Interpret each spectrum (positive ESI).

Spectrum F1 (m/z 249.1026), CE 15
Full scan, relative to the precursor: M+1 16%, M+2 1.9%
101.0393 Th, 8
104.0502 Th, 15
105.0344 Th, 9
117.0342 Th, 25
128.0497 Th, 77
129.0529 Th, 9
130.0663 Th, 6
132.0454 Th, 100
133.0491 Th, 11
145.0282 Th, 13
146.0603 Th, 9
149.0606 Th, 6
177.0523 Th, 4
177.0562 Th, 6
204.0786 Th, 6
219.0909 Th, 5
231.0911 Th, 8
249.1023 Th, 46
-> Ion C16H13N2O+, likely [M+H]+ of C16H12N2O; structure open. Estimated probability 0.95. tR 137 s.
Ranked candidates for C16H12N2O [M+H]+: 2-(1H-indol-3-yl)-1,2-dihydroindol-3-one, O=C1c2ccccc2NC1c1c[nH]c2ccccc12: 0.26; not listed: 0.74
Annotated peaks: 101.0393: C8H5+; 104.0502: C7H6N+; 105.0344: C7H5O+; 117.0342: C8H5O+; 128.0497: C9H6N+; 130.0663: C9H8N+; 132.0454: C8H6NO+; 146.0603: C9H8NO+; 219.0909: C15H11N2+ (loss of CH2O); 231.0911: C16H11N2+ (loss of H2O); 249.1023: C16H13N2O+ (precursor)

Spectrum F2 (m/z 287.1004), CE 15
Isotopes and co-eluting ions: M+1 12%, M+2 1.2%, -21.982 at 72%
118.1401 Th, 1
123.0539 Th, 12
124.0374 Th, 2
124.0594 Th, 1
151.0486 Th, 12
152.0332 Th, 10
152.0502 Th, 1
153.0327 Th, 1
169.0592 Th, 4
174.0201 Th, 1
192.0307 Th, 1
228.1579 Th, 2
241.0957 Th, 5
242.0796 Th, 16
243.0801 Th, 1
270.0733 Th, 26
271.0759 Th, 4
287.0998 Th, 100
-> C13H16N2O4, seen as [M+Na]+; assigned to Phenylacetylglutamine, NC(=O)CCC(NC(=O)Cc1ccccc1)C(=O)O. Estimated probability 0.92. tR 141 s.
Ranked candidates for C13H16N2O4 [M+Na]+: Phenylacetylglutamine, NC(=O)CCC(NC(=O)Cc1ccccc1)C(=O)O: 0.92; not listed: 0.08
Annotated peaks: 123.0539: C4H8N2NaO+; 124.0374: C4H7NNaO2+; 151.0486: C5H8N2NaO2+; 169.0592: C5H10N2NaO3+; 192.0307: C9H6NO4+ (loss of C4H10NNa); 241.0957: C12H14N2NaO2+ (loss of CH2O2); 242.0796: C12H13NNaO3+ (loss of CH3NO); 270.0733: C13H13NNaO4+ (loss of NH3); 287.0998: C13H16N2NaO4+ (precursor)

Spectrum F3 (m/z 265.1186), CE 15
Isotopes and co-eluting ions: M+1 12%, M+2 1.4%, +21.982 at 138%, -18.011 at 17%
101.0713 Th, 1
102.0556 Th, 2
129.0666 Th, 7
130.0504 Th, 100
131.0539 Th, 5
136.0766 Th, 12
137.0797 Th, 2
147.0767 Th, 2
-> C13H16N2O4, seen as [M+H]+; assigned to Phenylacetylglutamine, NC(=O)CCC(NC(=O)Cc1ccccc1)C(=O)O. Estimated probability 0.94. tR 142 s.
Ranked candidates for C13H16N2O4 [M+H]+: Phenylacetylglutamine, NC(=O)CCC(NC(=O)Cc1ccccc1)C(=O)O: 0.94; not listed: 0.06
Annotated peaks: 129.0666: C5H9N2O2+; 130.0504: C5H8NO3+ (piece *C(CCC(N)=O)C(=O)O); 136.0766: C8H10NO+ (piece *NC(=O)Cc1ccccc1)

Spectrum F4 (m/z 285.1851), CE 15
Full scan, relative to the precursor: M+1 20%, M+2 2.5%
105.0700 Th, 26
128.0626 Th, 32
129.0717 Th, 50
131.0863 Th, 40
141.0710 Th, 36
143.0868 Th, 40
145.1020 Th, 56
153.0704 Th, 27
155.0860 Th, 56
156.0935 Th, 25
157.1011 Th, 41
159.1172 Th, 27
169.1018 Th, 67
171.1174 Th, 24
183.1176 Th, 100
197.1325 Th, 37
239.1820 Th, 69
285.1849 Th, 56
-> Ion formula C19H25O2+; adduct and structure open. Estimated probability 1.00. tR 175 s.
Annotated peaks: 105.0700: C8H9+; 131.0863: C10H11+; 141.0710: C11H9+; 143.0868: C11H11+; 145.1020: C11H13+; 153.0704: C12H9+; 155.0860: C12H11+; 157.1011: C12H13+; 159.1172: C12H15+; 169.1018: C13H13+; 171.1174: C13H15+; 183.1176: C14H15+; 197.1325: C15H17+ (loss of C4H8O2); 285.1849: C19H25O2+ (precursor)

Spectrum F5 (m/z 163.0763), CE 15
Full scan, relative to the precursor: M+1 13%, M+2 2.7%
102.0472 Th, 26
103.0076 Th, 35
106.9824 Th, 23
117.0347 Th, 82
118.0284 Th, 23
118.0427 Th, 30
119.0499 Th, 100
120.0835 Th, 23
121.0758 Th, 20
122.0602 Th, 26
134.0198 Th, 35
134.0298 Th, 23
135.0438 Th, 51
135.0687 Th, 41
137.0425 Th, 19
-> Ion formula C10H11O2+; adduct and structure open. Possibly formed in the source. Estimated probability 0.97. tR 195 s.
Annotated peaks: 117.0347: C8H5O+ (loss of C2H6O); 119.0499: C8H7O+ (loss of C2H4O); 135.0438: C8H7O2+ (loss of C2H4)

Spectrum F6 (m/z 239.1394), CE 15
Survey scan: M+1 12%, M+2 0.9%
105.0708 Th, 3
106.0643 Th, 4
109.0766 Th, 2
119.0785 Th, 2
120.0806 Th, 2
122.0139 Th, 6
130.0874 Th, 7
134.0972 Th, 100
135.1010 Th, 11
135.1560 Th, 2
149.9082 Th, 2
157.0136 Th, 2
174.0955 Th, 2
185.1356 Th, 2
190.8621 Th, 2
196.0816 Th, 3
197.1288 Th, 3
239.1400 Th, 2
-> Ion C12H19N2O3+, likely [M+H]+ of C12H18N2O3; structure open. Class: Carboxylic acids and derivatives. Estimated probability 0.91. tR 207 s.
Ranked candidates for C12H18N2O3 [M+H]+: CC(=O)NC(CCCCn1cccc1)C(=O)O (in silico): 0.21; not listed: 0.79
Annotated peaks: 106.0643: C7H8N+; 130.0874: C6H12NO2+; 134.0972: C9H12N+; 239.1400: C12H19N2O3+ (precursor)

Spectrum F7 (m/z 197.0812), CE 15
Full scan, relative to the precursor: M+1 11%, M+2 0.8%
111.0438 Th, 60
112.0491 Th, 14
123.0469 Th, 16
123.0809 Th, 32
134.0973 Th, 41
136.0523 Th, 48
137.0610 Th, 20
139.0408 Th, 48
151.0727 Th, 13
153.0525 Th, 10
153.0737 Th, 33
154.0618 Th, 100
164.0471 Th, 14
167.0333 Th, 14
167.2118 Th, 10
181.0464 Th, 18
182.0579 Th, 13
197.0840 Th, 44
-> Ion formula C10H13O4+; adduct and structure open. Estimated probability 0.98. tR 255 s.
Ranked candidates for C10H12O4 [M+H]+: p-Benzoquinone, 2,5-dimethoxy-3,6-dimethyl-, COC1=C(C)C(=O)C(OC)=C(C)C1=O: 0.14; 4,5-dimethoxy-3,6-dimethylcyclohexa-3,5-diene-1,2-dione, COC1=C(C)C(=O)C(=O)C(C)=C1OC: 0.12; Aurantiogliocladin, COC1=C(OC)C(=O)C(C)=C(C)C1=O: 0.05; 2,6-dimethoxy-3,5-dimethylcyclohexa-2,5-diene-1,4-dione, COC1=C(C)C(=O)C(C)=C(OC)C1=O: 0.05; not listed: 0.64
Annotated peaks: 111.0438: C6H7O2+ (loss of C4H6O2); 123.0809: C8H11O+ (loss of C2H2O3); 137.0610: C8H9O2+ (loss of C2H4O2); 167.0333: C8H7O4+ (loss of C2H6)

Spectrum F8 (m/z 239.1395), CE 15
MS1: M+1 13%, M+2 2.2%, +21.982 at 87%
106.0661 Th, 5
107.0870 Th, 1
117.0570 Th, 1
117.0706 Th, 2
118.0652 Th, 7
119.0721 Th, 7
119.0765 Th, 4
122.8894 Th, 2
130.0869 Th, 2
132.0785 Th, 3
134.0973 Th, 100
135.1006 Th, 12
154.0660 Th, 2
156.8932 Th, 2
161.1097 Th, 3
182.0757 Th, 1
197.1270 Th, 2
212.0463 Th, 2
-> Ion C12H19N2O3+, likely [M+H]+ of C12H18N2O3; structure open. Estimated probability 0.95. tR 256 s.
Ranked candidates for C12H18N2O3 [M+H]+: CC(=O)NC(CCCCn1cccc1)C(=O)O (in silico): 0.21; not listed: 0.79
Annotated peaks: 106.0661: C7H8N+; 118.0652: C8H8N+; 134.0973: C9H12N+

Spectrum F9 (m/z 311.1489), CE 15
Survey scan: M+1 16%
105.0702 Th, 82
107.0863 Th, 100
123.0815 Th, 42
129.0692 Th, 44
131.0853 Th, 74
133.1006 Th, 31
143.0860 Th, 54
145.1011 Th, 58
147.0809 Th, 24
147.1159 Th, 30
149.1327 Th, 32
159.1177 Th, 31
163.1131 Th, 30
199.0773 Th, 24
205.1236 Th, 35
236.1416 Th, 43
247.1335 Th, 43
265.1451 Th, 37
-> Ion C16H23O6+, likely [M+H]+ of C16H22O6; structure open. Estimated probability 0.84. tR 272 s.
Annotated peaks: 105.0702: C8H9+; 107.0863: C8H11+; 123.0815: C8H11O+; 129.0692: C10H9+; 131.0853: C10H11+; 133.1006: C10H13+; 143.0860: C11H11+; 145.1011: C11H13+; 147.0809: C10H11O+; 147.1159: C11H15+; 149.1327: C11H17+; 159.1177: C12H15+; 163.1131: C11H15O+; 199.0773: C13H11O2+; 205.1236: C13H17O2+; 247.1335: C15H19O3+ (loss of CH2O2 + H2O); 265.1451: C15H21O4+ (loss of CH2O2)

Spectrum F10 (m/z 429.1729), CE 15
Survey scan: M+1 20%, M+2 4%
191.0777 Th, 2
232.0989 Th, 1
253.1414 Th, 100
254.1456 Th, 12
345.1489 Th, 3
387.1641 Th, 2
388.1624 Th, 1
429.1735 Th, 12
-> Ion formula C18H30NaO10+; adduct and structure open. Estimated probability 0.98. tR 273 s.
Annotated peaks: 253.1414: C12H22NaO4+; 429.1735: C18H30NaO10+ (precursor)

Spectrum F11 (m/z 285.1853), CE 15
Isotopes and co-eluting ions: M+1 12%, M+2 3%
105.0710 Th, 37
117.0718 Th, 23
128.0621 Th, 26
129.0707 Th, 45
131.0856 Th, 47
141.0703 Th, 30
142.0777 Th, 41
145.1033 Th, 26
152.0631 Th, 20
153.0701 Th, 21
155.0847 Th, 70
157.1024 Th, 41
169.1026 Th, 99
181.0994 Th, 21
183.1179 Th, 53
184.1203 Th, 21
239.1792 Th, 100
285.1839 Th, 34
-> Ion formula C19H25O2+; adduct and structure open. Estimated probability 1.00. tR 284 s.
Annotated peaks: 105.0710: C8H9+; 129.0707: C10H9+; 131.0856: C10H11+; 141.0703: C11H9+; 153.0701: C12H9+; 155.0847: C12H11+; 157.1024: C12H13+; 169.1026: C13H13+; 183.1179: C14H15+; 239.1792: C18H23+ (loss of CH2O2); 285.1839: C19H25O2+ (precursor)

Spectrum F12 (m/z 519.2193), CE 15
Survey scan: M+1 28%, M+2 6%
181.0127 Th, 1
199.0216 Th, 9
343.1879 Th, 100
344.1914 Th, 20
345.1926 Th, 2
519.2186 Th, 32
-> Ion C25H36NaO10+, likely [M+Na]+ of C25H36O10; structure open. Estimated probability 0.93. tR 356 s.
Annotated peaks: 199.0216: C6H8NaO6+; 343.1879: C19H28NaO4+; 519.2186: C25H36NaO10+ (precursor)

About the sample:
Mass spectrometer: Waters SYNAPT G2-S
